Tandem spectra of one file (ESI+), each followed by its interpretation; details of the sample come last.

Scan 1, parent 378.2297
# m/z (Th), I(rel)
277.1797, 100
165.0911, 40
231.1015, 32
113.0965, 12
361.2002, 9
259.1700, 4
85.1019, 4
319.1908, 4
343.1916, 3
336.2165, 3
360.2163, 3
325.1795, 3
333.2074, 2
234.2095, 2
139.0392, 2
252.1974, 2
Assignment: The ion is C21H32NO5+. Elutes at 56.2 min.
Fragment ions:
  85.1019: C6H13+
  113.0965: C7H13O+
  165.0911: C10H13O2+
  231.1015: C14H15O3+
  259.1700: C17H23O2+
  277.1797: C17H25O3+
  361.2002: C21H29O5+ (NH3 lost)

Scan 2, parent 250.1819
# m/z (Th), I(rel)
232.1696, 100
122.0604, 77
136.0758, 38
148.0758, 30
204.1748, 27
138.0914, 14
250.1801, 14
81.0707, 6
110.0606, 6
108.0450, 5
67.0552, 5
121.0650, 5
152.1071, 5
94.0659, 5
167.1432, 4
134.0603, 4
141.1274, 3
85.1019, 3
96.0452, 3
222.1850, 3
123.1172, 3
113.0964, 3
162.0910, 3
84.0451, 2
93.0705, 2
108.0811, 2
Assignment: The ion is C15H24NO2+. Elutes at 56.2 min.
Fragment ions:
  67.0552: C5H7+
  81.0707: C6H9+
  94.0659: C6H8N+
  108.0450: C6H6NO+
  110.0606: C6H8NO+
  121.0650: C8H9O+
  122.0604: C7H8NO+
  136.0758: C8H10NO+
  138.0914: C8H12NO+
  148.0758: C9H10NO+
  152.1071: C9H14NO+ (C6H10O lost)
  167.1432: C11H19O+ (C4H5NO lost)
  204.1748: C14H22N+ (CH2O2 lost)
  232.1696: C15H22NO+ (H2O lost)
  250.1801: C15H24NO2+ (precursor)

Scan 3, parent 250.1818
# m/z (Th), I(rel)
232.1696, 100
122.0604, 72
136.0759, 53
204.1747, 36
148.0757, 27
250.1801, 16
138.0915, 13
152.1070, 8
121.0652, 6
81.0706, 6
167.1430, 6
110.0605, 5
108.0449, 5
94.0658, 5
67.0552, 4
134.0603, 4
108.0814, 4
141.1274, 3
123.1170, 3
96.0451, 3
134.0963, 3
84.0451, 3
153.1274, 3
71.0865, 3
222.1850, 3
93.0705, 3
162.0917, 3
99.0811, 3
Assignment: The ion is C15H24NO2+. Elutes at 56.1 min.
Fragment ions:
  67.0552: C5H7+
  81.0706: C6H9+
  94.0658: C6H8N+
  108.0449: C6H6NO+
  110.0605: C6H8NO+
  121.0652: C8H9O+
  122.0604: C7H8NO+
  136.0759: C8H10NO+
  138.0915: C8H12NO+
  148.0757: C9H10NO+
  152.1070: C9H14NO+ (C6H10O lost)
  167.1430: C11H19O+ (C4H5NO lost)
  204.1747: C14H22N+ (CH2O2 lost)
  232.1696: C15H22NO+ (H2O lost)
  250.1801: C15H24NO2+ (precursor)

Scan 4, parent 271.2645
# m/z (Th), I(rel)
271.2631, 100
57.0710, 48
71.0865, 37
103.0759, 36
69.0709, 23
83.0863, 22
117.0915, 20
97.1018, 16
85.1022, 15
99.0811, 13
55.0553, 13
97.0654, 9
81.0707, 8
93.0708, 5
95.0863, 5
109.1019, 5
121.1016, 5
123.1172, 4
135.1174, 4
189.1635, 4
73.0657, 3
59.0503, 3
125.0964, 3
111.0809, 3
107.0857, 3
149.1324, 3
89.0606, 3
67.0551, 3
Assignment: Likely formula C17H34O2 ([M+H]+, ion C17H35O2+). Elutes at 56.1 min.
Fragment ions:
  55.0553: C4H7+
  57.0710: C4H9+
  67.0551: C5H7+
  69.0709: C5H9+
  71.0865: C5H11+
  73.0657: C4H9O+
  81.0707: C6H9+
  83.0863: C6H11+
  85.1022: C6H13+
  93.0708: C7H9+
  95.0863: C7H11+
  97.0654: C6H9O+
  97.1018: C7H13+
  99.0811: C6H11O+
  103.0759: C5H11O2+
  107.0857: C8H11+
  109.1019: C8H13+
  111.0809: C7H11O+
  117.0915: C6H13O2+
  121.1016: C9H13+
  123.1172: C9H15+
  125.0964: C8H13O+
  135.1174: C10H15+
  149.1324: C11H17+
  271.2631: C17H35O2+ (precursor)
Chance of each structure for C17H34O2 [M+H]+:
  Methyl hexadecanoate, CCCCCCCCCCCCCCCC(=O)OC: 0.38
  other: 0.62

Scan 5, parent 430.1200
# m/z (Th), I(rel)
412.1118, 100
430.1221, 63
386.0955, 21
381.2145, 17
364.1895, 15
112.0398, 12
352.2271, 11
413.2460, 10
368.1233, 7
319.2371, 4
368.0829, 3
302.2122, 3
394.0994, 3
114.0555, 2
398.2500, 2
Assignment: Not annotated. Elutes at 56.2 min.

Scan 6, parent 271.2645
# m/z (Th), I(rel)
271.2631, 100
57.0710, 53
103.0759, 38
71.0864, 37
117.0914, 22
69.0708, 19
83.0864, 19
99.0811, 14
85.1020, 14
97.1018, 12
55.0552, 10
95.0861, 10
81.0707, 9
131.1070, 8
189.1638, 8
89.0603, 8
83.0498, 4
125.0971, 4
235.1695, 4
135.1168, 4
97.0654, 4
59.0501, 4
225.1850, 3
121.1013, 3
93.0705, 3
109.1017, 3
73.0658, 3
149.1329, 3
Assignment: Likely formula C17H34O2 ([M+H]+, ion C17H35O2+). Elutes at 56.2 min.
Fragment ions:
  55.0552: C4H7+
  57.0710: C4H9+
  59.0501: C3H7O+
  69.0708: C5H9+
  71.0864: C5H11+
  73.0658: C4H9O+
  81.0707: C6H9+
  83.0498: C5H7O+
  83.0864: C6H11+
  85.1020: C6H13+
  93.0705: C7H9+
  95.0861: C7H11+
  97.0654: C6H9O+
  97.1018: C7H13+
  99.0811: C6H11O+
  103.0759: C5H11O2+
  109.1017: C8H13+
  117.0914: C6H13O2+
  121.1013: C9H13+
  125.0971: C8H13O+
  131.1070: C7H15O2+
  135.1168: C10H15+
  149.1329: C11H17+
  271.2631: C17H35O2+ (precursor)
Chance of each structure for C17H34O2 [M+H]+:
  Methyl hexadecanoate, CCCCCCCCCCCCCCCC(=O)OC: 0.38
  other: 0.62

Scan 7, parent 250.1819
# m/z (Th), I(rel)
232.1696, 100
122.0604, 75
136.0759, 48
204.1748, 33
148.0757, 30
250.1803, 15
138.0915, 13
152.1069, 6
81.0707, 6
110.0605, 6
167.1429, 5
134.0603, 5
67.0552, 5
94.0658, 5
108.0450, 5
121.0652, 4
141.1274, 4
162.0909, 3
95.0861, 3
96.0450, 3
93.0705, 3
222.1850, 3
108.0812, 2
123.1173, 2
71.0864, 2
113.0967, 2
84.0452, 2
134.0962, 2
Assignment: The ion is C15H24NO2+. Elutes at 56.1 min.
Fragment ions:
  67.0552: C5H7+
  81.0707: C6H9+
  94.0658: C6H8N+
  108.0450: C6H6NO+
  110.0605: C6H8NO+
  121.0652: C8H9O+
  122.0604: C7H8NO+
  134.0603: C8H8NO+
  136.0759: C8H10NO+
  138.0915: C8H12NO+
  148.0757: C9H10NO+
  152.1069: C9H14NO+ (C6H10O lost)
  167.1429: C11H19O+ (C4H5NO lost)
  204.1748: C14H22N+ (CH2O2 lost)
  232.1696: C15H22NO+ (H2O lost)
  250.1803: C15H24NO2+ (precursor)

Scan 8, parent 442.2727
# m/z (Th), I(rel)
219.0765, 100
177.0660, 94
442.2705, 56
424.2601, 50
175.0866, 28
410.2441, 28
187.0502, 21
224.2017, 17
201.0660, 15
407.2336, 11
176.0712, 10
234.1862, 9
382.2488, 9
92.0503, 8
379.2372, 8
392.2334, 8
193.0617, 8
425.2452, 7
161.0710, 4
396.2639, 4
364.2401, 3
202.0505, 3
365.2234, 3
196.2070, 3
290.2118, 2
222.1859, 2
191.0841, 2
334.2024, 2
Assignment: Tentative composition C25H36N3O4+. Elutes at 56.1 min.
Fragment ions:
  92.0503: C6H6N+
  175.0866: C10H11N2O+
  176.0712: C10H10NO2+
  177.0660: C9H9N2O2+
  187.0502: C10H7N2O2+
  193.0617: C9H9N2O3+
  201.0660: C11H9N2O2+
  219.0765: C11H11N2O3+
  224.2017: C14H26NO+
  234.1862: C15H24NO+
  379.2372: C24H31N2O2+ (CH5NO2 lost)
  382.2488: C23H32N3O2+ (C2H4O2 lost)
  392.2334: C24H30N3O2+ (CH6O2 lost)
  407.2336: C25H31N2O3+ (H2O + NH3 lost)
  410.2441: C24H32N3O3+ (CH4O lost)
  424.2601: C25H34N3O3+ (H2O lost)
  425.2452: C25H33N2O4+ (NH3 lost)
  442.2705: C25H36N3O4+ (precursor)

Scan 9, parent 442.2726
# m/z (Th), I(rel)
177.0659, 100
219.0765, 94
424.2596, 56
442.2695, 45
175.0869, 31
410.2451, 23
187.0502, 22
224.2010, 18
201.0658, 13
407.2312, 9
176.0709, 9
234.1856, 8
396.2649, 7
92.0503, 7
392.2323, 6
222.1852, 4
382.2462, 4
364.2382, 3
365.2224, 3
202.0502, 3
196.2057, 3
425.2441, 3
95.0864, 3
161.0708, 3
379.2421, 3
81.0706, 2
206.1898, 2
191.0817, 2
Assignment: Tentative composition C25H36N3O4+. Elutes at 56.1 min.
Fragment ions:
  92.0503: C6H6N+
  175.0869: C10H11N2O+
  176.0709: C10H10NO2+
  177.0659: C9H9N2O2+
  187.0502: C10H7N2O2+
  201.0658: C11H9N2O2+
  219.0765: C11H11N2O3+
  224.2010: C14H26NO+
  234.1856: C15H24NO+
  392.2323: C24H30N3O2+ (CH6O2 lost)
  396.2649: C24H34N3O2+ (CH2O2 lost)
  410.2451: C24H32N3O3+ (CH4O lost)
  424.2596: C25H34N3O3+ (H2O lost)
  442.2695: C25H36N3O4+ (precursor)

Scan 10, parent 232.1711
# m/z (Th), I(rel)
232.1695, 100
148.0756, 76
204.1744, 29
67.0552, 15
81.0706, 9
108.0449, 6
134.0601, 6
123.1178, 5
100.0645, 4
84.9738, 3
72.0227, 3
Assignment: The ion is C15H22NO+. Elutes at 56.2 min.
Fragment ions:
  67.0552: C5H7+
  81.0706: C6H9+
  108.0449: C6H6NO+
  123.1178: C9H15+
  134.0601: C8H8NO+ (C7H14 lost)
  148.0756: C9H10NO+ (C6H12 lost)
  204.1744: C14H22N+ (CO lost)
  232.1695: C15H22NO+ (precursor)

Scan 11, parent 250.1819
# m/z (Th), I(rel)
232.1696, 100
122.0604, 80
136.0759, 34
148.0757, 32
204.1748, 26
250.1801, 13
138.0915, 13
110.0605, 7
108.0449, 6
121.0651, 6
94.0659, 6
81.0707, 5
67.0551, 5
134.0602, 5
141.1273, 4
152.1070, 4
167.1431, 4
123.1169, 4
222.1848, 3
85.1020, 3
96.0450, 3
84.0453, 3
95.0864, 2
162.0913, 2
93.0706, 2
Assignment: The ion is C15H24NO2+. Elutes at 56.2 min.
Fragment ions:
  67.0551: C5H7+
  81.0707: C6H9+
  94.0659: C6H8N+
  108.0449: C6H6NO+
  110.0605: C6H8NO+
  121.0651: C8H9O+
  122.0604: C7H8NO+
  134.0602: C8H8NO+
  136.0759: C8H10NO+
  138.0915: C8H12NO+
  141.1273: C9H17O+
  148.0757: C9H10NO+
  152.1070: C9H14NO+ (C6H10O lost)
  204.1748: C14H22N+ (CH2O2 lost)
  232.1696: C15H22NO+ (H2O lost)
  250.1801: C15H24NO2+ (precursor)

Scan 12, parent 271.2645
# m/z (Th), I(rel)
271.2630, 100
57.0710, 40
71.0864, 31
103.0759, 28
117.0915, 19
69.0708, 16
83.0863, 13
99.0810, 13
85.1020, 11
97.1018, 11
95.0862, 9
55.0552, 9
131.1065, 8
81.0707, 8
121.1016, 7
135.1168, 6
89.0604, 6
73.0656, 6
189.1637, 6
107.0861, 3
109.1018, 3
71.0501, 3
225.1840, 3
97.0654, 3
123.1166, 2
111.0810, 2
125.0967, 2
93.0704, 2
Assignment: Likely formula C17H34O2 ([M+H]+, ion C17H35O2+). Likely class: Fatty Acyls. Elutes at 56.1 min.
Fragment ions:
  55.0552: C4H7+
  57.0710: C4H9+
  69.0708: C5H9+
  71.0501: C4H7O+
  71.0864: C5H11+
  73.0656: C4H9O+
  81.0707: C6H9+
  83.0863: C6H11+
  85.1020: C6H13+
  93.0704: C7H9+
  95.0862: C7H11+
  97.0654: C6H9O+
  97.1018: C7H13+
  99.0810: C6H11O+
  103.0759: C5H11O2+
  107.0861: C8H11+
  109.1018: C8H13+
  111.0810: C7H11O+
  117.0915: C6H13O2+
  121.1016: C9H13+
  123.1166: C9H15+
  125.0967: C8H13O+
  131.1065: C7H15O2+
  135.1168: C10H15+
  271.2630: C17H35O2+ (precursor)
Chance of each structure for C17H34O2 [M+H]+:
  Methyl hexadecanoate, CCCCCCCCCCCCCCCC(=O)OC: 0.38
  other: 0.62

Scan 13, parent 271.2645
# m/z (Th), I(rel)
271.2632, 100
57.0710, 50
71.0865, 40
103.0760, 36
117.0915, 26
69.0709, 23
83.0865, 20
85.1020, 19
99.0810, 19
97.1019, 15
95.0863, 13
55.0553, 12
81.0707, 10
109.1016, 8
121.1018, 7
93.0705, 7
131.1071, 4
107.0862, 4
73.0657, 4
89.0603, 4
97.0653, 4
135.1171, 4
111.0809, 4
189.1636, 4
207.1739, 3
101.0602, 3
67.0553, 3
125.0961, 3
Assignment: Likely formula C17H34O2 ([M+H]+, ion C17H35O2+). Elutes at 56.2 min.
Fragment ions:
  55.0553: C4H7+
  57.0710: C4H9+
  67.0553: C5H7+
  69.0709: C5H9+
  71.0865: C5H11+
  73.0657: C4H9O+
  81.0707: C6H9+
  83.0865: C6H11+
  85.1020: C6H13+
  93.0705: C7H9+
  95.0863: C7H11+
  97.0653: C6H9O+
  97.1019: C7H13+
  99.0810: C6H11O+
  101.0602: C5H9O2+
  103.0760: C5H11O2+
  107.0862: C8H11+
  109.1016: C8H13+
  111.0809: C7H11O+
  117.0915: C6H13O2+
  121.1018: C9H13+
  125.0961: C8H13O+
  131.1071: C7H15O2+
  135.1171: C10H15+
  271.2632: C17H35O2+ (precursor)
Chance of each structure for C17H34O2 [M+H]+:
  Methyl hexadecanoate, CCCCCCCCCCCCCCCC(=O)OC: 0.38
  other: 0.62

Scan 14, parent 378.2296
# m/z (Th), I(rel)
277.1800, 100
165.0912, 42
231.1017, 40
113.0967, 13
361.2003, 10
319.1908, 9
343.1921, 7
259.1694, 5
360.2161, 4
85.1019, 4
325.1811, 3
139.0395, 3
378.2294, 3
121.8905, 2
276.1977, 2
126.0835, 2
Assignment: The ion is C21H32NO5+. Elutes at 56.2 min.
Fragment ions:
  113.0967: C7H13O+
  165.0912: C10H13O2+
  231.1017: C14H15O3+
  259.1694: C17H23O2+
  277.1800: C17H25O3+
  319.1908: C19H27O4+ (C2H5NO lost)
  343.1921: C21H27O4+ (H2O + NH3 lost)
  360.2161: C21H30NO4+ (H2O lost)
  361.2003: C21H29O5+ (NH3 lost)
  378.2294: C21H32NO5+ (precursor)

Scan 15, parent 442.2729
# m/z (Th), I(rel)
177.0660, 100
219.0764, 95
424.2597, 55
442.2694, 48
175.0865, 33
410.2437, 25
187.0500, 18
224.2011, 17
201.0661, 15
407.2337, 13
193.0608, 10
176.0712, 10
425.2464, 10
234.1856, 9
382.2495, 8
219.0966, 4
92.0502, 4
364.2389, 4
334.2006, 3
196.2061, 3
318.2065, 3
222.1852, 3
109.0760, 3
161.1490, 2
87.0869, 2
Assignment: Tentative composition C25H36N3O4+. Elutes at 56.2 min.
Fragment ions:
  175.0865: C10H11N2O+
  176.0712: C10H10NO2+
  177.0660: C9H9N2O2+
  187.0500: C10H7N2O2+
  193.0608: C9H9N2O3+
  201.0661: C11H9N2O2+
  219.0764: C11H11N2O3+
  224.2011: C14H26NO+
  234.1856: C15H24NO+
  382.2495: C23H32N3O2+ (C2H4O2 lost)
  407.2337: C25H31N2O3+ (H2O + NH3 lost)
  410.2437: C24H32N3O3+ (CH4O lost)
  424.2597: C25H34N3O3+ (H2O lost)
  425.2464: C25H33N2O4+ (NH3 lost)
  442.2694: C25H36N3O4+ (precursor)

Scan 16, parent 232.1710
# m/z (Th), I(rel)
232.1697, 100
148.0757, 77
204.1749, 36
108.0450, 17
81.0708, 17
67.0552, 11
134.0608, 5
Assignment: The ion is C15H22NO+. Elutes at 56.1 min.
Fragment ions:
  67.0552: C5H7+
  81.0708: C6H9+
  108.0450: C6H6NO+
  134.0608: C8H8NO+ (C7H14 lost)
  148.0757: C9H10NO+ (C6H12 lost)
  204.1749: C14H22N+ (CO lost)
  232.1697: C15H22NO+ (precursor)

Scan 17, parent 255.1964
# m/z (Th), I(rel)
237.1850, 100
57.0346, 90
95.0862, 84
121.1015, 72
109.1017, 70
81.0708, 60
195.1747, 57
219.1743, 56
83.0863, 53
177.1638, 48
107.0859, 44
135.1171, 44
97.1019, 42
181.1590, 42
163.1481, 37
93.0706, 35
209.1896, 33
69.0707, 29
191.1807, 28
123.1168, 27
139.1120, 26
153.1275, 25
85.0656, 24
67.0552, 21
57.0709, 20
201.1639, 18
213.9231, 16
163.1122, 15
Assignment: Level 3: related to the [M+H-2H2O]+ ion of bempedoic acid, CC(C)(CCCCCC(O)CCCCCC(C)(C)C(=O)O)C(=O)O, with -C4H6 (-54.0470 Da). That gives C15H27O3+. The link is tentative. Elutes at 56.1 min.
Fragment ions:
  57.0709: C4H9+
  67.0552: C5H7+
  69.0707: C5H9+
  81.0708: C6H9+
  83.0863: C6H11+
  85.0656: C5H9O+
  93.0706: C7H9+
  95.0862: C7H11+
  97.1019: C7H13+
  107.0859: C8H11+
  109.1017: C8H13+
  121.1015: C9H13+
  123.1168: C9H15+
  135.1171: C10H15+
  139.1120: C9H15O+
  153.1275: C10H17O+
  163.1481: C12H19+ (C3H8O3 lost)
  177.1638: C13H21+ (C2H6O3 lost)
  191.1807: C14H23+ (CH2O2 + H2O lost)
  195.1747: C13H23O+ (C2H4O2 lost)
  209.1896: C14H25O+ (CH2O2 lost)
  219.1743: C15H23O+ (2 H2O lost)
  237.1850: C15H25O2+ (H2O lost)

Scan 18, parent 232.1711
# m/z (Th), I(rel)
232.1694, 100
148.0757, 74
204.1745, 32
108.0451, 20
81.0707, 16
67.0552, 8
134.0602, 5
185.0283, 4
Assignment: The ion is C15H22NO+. Elutes at 56.2 min.
Fragment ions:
  67.0552: C5H7+
  81.0707: C6H9+
  108.0451: C6H6NO+
  134.0602: C8H8NO+ (C7H14 lost)
  148.0757: C9H10NO+ (C6H12 lost)
  204.1745: C14H22N+ (CO lost)
  232.1694: C15H22NO+ (precursor)

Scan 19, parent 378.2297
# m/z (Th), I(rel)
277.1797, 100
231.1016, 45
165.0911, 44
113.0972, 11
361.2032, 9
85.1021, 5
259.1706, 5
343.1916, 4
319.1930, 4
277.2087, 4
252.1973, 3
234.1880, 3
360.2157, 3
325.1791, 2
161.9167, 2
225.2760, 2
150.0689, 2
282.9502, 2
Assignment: The ion is C21H32NO5+. Elutes at 56.2 min.
Fragment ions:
  85.1021: C6H13+
  113.0972: C7H13O+
  165.0911: C10H13O2+
  231.1016: C14H15O3+
  259.1706: C17H23O2+
  277.1797: C17H25O3+
  343.1916: C21H27O4+ (H2O + NH3 lost)
  361.2032: C21H29O5+ (NH3 lost)

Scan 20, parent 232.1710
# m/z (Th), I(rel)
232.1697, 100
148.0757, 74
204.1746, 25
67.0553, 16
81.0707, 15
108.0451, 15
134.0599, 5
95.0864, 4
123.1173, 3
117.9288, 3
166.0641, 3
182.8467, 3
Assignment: The ion is C15H22NO+. Elutes at 56.1 min.
Fragment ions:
  67.0553: C5H7+
  81.0707: C6H9+
  95.0864: C7H11+
  108.0451: C6H6NO+
  134.0599: C8H8NO+ (C7H14 lost)
  148.0757: C9H10NO+ (C6H12 lost)
  204.1746: C14H22N+ (CO lost)
  232.1697: C15H22NO+ (precursor)

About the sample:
Sample origin: Streptomyces coelicolor
Mass spectrometer: Diones UltiMate 3000
Preparation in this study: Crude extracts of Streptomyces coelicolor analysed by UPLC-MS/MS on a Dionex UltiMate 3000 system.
Dataset: Streptomyces data August 2019
Repository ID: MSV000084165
